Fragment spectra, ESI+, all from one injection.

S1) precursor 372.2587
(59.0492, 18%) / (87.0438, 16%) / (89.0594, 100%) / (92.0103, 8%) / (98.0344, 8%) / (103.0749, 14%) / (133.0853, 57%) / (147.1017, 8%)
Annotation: C16H38NO8+; most likely C16H34O8 as [M+NH4]+. No structure assigned. Likely class: Organooxygen compounds. (p = 0.97). RT = 2.6 min CE 30.
Peaks:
  59.0492: C3H7O+
  87.0438: C4H7O2+
  89.0594: C4H9O2+
  103.0749: C5H11O2+
  133.0853: C6H13O3+
  147.1017: C7H15O3+
Possible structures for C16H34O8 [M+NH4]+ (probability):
  COCCOCCOCCOCCOCCOCCOCCOC (0.08)
  CC(O)COC(C)COCCOCCOCCOCCOCCO (in silico) (0.06)
  OCCCOCCOCCOCCOCCOCCOCCCO (0.04)
  other (0.82)

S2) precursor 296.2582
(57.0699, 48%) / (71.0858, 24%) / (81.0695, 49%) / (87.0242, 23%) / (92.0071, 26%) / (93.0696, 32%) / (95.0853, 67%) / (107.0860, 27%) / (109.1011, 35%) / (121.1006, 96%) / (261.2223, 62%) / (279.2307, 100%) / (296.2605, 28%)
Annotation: Ion formula C18H34NO2+; adduct and structure open. (p = 1.00). RT = 3.1 min CE 30.
Peaks:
  57.0699: C4H9+
  71.0858: C5H11+
  81.0695: C6H9+
  93.0696: C7H9+
  95.0853: C7H11+
  107.0860: C8H11+ (C10H23NO2 lost)
  109.1011: C8H13+ (C10H21NO2 lost)
  121.1006: C9H13+ (C9H21NO2 lost)
  279.2307: C18H31O2+ (NH3 lost)
  296.2605: precursor

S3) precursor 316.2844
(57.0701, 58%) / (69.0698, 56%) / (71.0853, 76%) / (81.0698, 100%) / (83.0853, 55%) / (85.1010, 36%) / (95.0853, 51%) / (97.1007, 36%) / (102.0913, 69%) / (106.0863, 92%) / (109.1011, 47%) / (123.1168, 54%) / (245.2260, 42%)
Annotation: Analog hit: Gly-C14:0 | CCCCCCCCCCCCCC(=O)NCC(=O)O | [M+H]+ | delta +30.0470 | +C2H6. So [M+H]+ of C18H37NO3. The link is tentative. RT = 3.3 min CE 30.
Peaks:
  57.0701: C4H9+
  69.0698: C5H9+
  71.0853: C5H11+
  81.0698: C6H9+
  83.0853: C6H11+
  85.1010: C6H13+
  95.0853: C7H11+
  97.1007: C7H13+
  106.0863: C4H12NO2+
  109.1011: C8H13+
  123.1168: C9H15+ (C9H23NO3 lost)

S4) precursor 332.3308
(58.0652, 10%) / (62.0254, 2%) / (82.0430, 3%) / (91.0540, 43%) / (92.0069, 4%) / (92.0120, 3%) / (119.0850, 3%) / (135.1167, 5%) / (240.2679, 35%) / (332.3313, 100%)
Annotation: Ion formula C23H42N+; adduct and structure open. (p = 1.00). RT = 3.2 min CE 30.
Peaks:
  58.0652: C3H8N+
  91.0540: C7H7+
  119.0850: C9H11+
  135.1167: C10H15+ (C13H27N lost)
  240.2679: C16H34N+ (C7H8 lost)
  332.3313: precursor

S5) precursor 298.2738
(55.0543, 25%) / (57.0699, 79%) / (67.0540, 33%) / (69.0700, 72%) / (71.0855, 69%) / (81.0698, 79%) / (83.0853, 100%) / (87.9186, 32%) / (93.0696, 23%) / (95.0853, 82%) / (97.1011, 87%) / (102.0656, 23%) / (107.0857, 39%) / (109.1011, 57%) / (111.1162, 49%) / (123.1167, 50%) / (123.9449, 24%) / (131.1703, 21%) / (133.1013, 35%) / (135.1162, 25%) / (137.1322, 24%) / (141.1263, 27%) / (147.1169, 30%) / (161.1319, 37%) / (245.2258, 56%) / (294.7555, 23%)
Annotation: Ion formula C18H36NO2+; adduct and structure open. (p = 1.00). RT = 3.2 min CE 30.
Peaks:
  55.0543: C4H7+
  57.0699: C4H9+
  67.0540: C5H7+
  69.0700: C5H9+
  71.0855: C5H11+
  81.0698: C6H9+
  83.0853: C6H11+
  93.0696: C7H9+
  95.0853: C7H11+
  97.1011: C7H13+
  107.0857: C8H11+ (C10H25NO2 lost)
  109.1011: C8H13+ (C10H23NO2 lost)
  111.1162: C8H15+ (C10H21NO2 lost)
  123.1167: C9H15+ (C9H21NO2 lost)
  133.1013: C10H13+ (C8H23NO2 lost)
  135.1162: C10H15+ (C8H21NO2 lost)
  137.1322: C10H17+ (C8H19NO2 lost)
  141.1263: C9H17O+ (C9H19NO lost)
  147.1169: C11H15+ (C7H21NO2 lost)
  161.1319: C12H17+ (C6H19NO2 lost)
  245.2258: C18H29+ (2 H2O + NH3 lost)

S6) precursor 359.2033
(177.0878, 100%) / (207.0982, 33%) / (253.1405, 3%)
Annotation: Ion formula C14H27N6O5+; adduct and structure open. Likely class: Organonitrogen compounds. (p = 0.97). RT = 2.9 min CE 30.
Peaks:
  177.0878: C7H9N6+ (C7H18O5 lost)
Possible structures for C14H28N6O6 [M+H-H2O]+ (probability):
  COCN(CO)c1nc(N(COC)COC)nc(N(COC)COC)n1 (0.30)
  other (0.70)

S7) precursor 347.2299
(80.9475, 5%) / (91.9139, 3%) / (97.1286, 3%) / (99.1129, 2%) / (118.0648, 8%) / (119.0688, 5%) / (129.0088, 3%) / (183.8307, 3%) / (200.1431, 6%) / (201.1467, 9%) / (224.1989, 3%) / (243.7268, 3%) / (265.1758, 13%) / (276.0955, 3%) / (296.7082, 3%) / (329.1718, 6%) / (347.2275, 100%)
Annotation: Not annotated. RT = 2.7 min CE 30.

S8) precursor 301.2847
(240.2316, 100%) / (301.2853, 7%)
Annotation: Ion formula C17H37N2O2+; adduct and structure open. (p = 0.96). RT = 3.2 min CE 30.
Peaks:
  240.2316: C15H30NO+ (C2H7NO lost)
  301.2853: precursor
Possible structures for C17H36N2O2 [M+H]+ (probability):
  lauramidopropyl dimethylamine oxide, CCCCCCCCCCCC(=O)NCCC[N+](C)(C)[O-] (0.22)
  N-[3-(2-hydroxyethylamino)propyl]dodecanamide, CCCCCCCCCCCC(=O)NCCCNCCO (0.04)
  other (0.74)

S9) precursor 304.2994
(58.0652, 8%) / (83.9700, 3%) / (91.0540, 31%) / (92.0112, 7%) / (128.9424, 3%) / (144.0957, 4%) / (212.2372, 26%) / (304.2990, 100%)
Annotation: Benzododecinium, CCCCCCCCCCCC[N+](C)(C)Cc1ccccc1 or a close isomer (C21H38N, [M]+). Likely class: Benzene and substituted derivatives. (p = 0.94). RT = 3.1 min CE 30.
Peaks:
  58.0652: C3H8N+
  91.0540: C7H7+
  212.2372: C14H30N+ (C7H8 lost)
  304.2990: precursor
Possible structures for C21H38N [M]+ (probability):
  Benzododecinium, CCCCCCCCCCCC[N+](C)(C)Cc1ccccc1 (0.94)
  other (0.06)

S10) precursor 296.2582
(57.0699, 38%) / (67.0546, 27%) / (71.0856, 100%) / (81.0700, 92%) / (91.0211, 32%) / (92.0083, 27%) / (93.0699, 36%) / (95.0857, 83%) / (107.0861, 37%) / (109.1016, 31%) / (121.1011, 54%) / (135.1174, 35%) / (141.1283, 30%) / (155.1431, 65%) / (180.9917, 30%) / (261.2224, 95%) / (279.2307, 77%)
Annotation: Ion formula C18H34NO2+; adduct and structure open. (p = 1.00). RT = 3.2 min CE 30.
Peaks:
  57.0699: C4H9+
  67.0546: C5H7+
  71.0856: C5H11+
  81.0700: C6H9+
  93.0699: C7H9+
  95.0857: C7H11+
  107.0861: C8H11+ (C10H23NO2 lost)
  109.1016: C8H13+ (C10H21NO2 lost)
  121.1011: C9H13+ (C9H21NO2 lost)
  135.1174: C10H15+ (C8H19NO2 lost)
  155.1431: C10H19O+ (C8H15NO lost)
  279.2307: C18H31O2+ (NH3 lost)

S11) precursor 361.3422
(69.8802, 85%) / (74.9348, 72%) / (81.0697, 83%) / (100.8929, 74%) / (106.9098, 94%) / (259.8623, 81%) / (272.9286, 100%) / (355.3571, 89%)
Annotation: Not annotated. RT = 3.3 min CE 30.

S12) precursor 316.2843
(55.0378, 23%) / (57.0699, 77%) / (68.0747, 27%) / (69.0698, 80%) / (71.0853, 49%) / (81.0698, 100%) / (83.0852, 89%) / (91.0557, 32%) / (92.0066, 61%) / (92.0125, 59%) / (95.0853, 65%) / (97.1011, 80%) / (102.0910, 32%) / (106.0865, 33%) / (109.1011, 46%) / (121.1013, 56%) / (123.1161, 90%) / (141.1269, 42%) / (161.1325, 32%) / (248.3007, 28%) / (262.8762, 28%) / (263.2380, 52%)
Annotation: Ion formula C18H38NO3+; adduct and structure open. (p = 1.00). RT = 3.1 min CE 30.
Peaks:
  57.0699: C4H9+
  69.0698: C5H9+
  71.0853: C5H11+
  81.0698: C6H9+
  83.0852: C6H11+
  95.0853: C7H11+
  97.1011: C7H13+
  109.1011: C8H13+
  121.1013: C9H13+ (C9H25NO3 lost)
  123.1161: C9H15+ (C9H23NO3 lost)
  141.1269: C9H17O+ (C9H21NO2 lost)
  161.1325: C12H17+ (C6H21NO3 lost)

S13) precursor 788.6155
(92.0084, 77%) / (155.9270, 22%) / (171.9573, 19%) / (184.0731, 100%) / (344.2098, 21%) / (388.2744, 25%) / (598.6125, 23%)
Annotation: phosphatidylcholine; PC 36:1; C44H86NO8P; [M+H]+. RT = 3.2 min CE 30.
Peaks:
  184.0731: C5H15NO4P+
  598.6125: C38H80NO3+ (C6H7O5P lost)

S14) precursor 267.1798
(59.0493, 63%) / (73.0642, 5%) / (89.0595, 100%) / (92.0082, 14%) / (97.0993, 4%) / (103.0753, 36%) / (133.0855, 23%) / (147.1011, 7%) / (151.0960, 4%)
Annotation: C12H27O6+; most likely C12H26O6 as [M+H]+. No structure assigned. Likely class: Organooxygen compounds. (p = 0.99). RT = 2.7 min CE 30.
Peaks:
  59.0493: C3H7O+
  73.0642: C4H9O+ (C8H18O5 lost)
  89.0595: C4H9O2+ (C8H18O4 lost)
  103.0753: C5H11O2+ (C7H16O4 lost)
  133.0855: C6H13O3+ (C6H14O3 lost)
  147.1011: C7H15O3+ (C5H12O3 lost)
Possible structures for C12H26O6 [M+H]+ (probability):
  CC(O)COCCOCCOCCOCC(C)O (0.08)
  CC(CO)OCCOCCOCCOC(C)CO (0.05)
  OCCCOCCOCCOCCOCCCO (0.05)
  CC(CO)OCC(C)OCCOCCOCCO (in silico) (0.04)
  CC(O)COC(C)COCCOCCOCCO (in silico) (0.03)
  other (0.75)

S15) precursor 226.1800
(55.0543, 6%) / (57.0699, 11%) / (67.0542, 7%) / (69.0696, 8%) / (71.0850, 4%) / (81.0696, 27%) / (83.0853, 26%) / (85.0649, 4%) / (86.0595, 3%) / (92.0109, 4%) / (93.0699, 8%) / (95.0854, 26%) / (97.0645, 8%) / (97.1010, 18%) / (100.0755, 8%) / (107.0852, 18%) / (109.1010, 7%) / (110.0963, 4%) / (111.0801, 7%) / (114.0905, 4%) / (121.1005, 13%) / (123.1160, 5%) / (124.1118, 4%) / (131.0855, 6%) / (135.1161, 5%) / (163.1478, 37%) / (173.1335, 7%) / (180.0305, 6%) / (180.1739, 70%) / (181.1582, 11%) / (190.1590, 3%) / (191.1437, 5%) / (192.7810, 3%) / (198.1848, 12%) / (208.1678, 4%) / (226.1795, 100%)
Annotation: Ion formula C13H24NO2+; adduct and structure open. (p = 1.00). RT = 3.0 min CE 30.
Peaks:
  55.0543: C4H7+ (C9H17NO2 lost)
  57.0699: C4H9+ (C9H15NO2 lost)
  67.0542: C5H7+ (C8H17NO2 lost)
  69.0696: C5H9+ (C8H15NO2 lost)
  71.0850: C5H11+ (C8H13NO2 lost)
  81.0696: C6H9+ (C7H15NO2 lost)
  83.0853: C6H11+ (C7H13NO2 lost)
  85.0649: C5H9O+ (C8H15NO lost)
  86.0595: C4H8NO+ (C9H16O lost)
  93.0699: C7H9+ (C6H15NO2 lost)
  95.0854: C7H11+ (C6H13NO2 lost)
  97.0645: C6H9O+ (C7H15NO lost)
  97.1010: C7H13+ (C6H11NO2 lost)
  100.0755: C5H10NO+ (C8H14O lost)
  107.0852: C8H11+ (C5H13NO2 lost)
  109.1010: C8H13+ (C5H11NO2 lost)
  110.0963: C7H12N+ (C6H12O2 lost)
  111.0801: C7H11O+ (C6H13NO lost)
  114.0905: C6H12NO+ (C7H12O lost)
  121.1005: C9H13+ (C4H11NO2 lost)
  123.1160: C9H15+ (C4H9NO2 lost)
  124.1118: C8H14N+ (C5H10O2 lost)
  131.0855: C10H11+ (C3H13NO2 lost)
  135.1161: C10H15+ (C3H9NO2 lost)
  163.1478: C12H19+ (CH5NO2 lost)
  180.1739: C12H22N+ (CH2O2 lost)
  181.1582: C12H21O+ (CH3NO lost)
  190.1590: C13H20N+ (2 H2O lost)
  198.1848: C12H24NO+ (CO lost)
  226.1795: precursor
Possible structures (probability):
  13-amino-13-oxotridecanoic acid, NC(=O)CCCCCCCCCCCC(=O)O as [M+H-H2O]+ (in silico) (0.09)
  azacyclotetradecane-2,14-dione, O=C1CCCCCCCCCCCC(=O)N1 as [M+H]+ (0.03)
  12-(methylamino)-12-oxododecanoic acid, CNC(=O)CCCCCCCCCCC(=O)O as [M+H-H2O]+ (0.03)
  other (0.85)

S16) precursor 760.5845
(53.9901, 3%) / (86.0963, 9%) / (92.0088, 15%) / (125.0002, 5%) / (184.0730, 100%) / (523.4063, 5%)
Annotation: phosphatidylcholine; PC 34:1; C42H82NO8P; [M+H]+. RT = 3.2 min CE 30.
Peaks:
  86.0963: C5H12N+
  125.0002: C2H6O4P+
  184.0730: C5H15NO4P+

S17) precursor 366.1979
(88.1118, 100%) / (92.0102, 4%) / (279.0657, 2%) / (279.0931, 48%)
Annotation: No annotation. RT = 3.0 min CE 30.

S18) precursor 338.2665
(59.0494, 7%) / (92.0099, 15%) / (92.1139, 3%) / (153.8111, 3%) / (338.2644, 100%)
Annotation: Ion formula C18H37NNaO3+; adduct and structure open. This ion alone may not settle the call. (p = 0.98). RT = 3.0 min CE 30.
Peaks:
  59.0494: C3H7O+
  338.2644: precursor

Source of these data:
Organism: Mus musculus
Mass spectrometer: Thermo Q Exactive Orbitrap
Dose: 100 uM
Genotype: wild type
Material: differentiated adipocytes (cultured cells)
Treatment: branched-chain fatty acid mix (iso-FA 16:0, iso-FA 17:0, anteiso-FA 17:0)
Time: 96 h
Strain: 3T3-L1
Project: Quantifying acyl-chain diversity in isobaric compound lipids containing monomethyl branched-chain fatty acids
Accession: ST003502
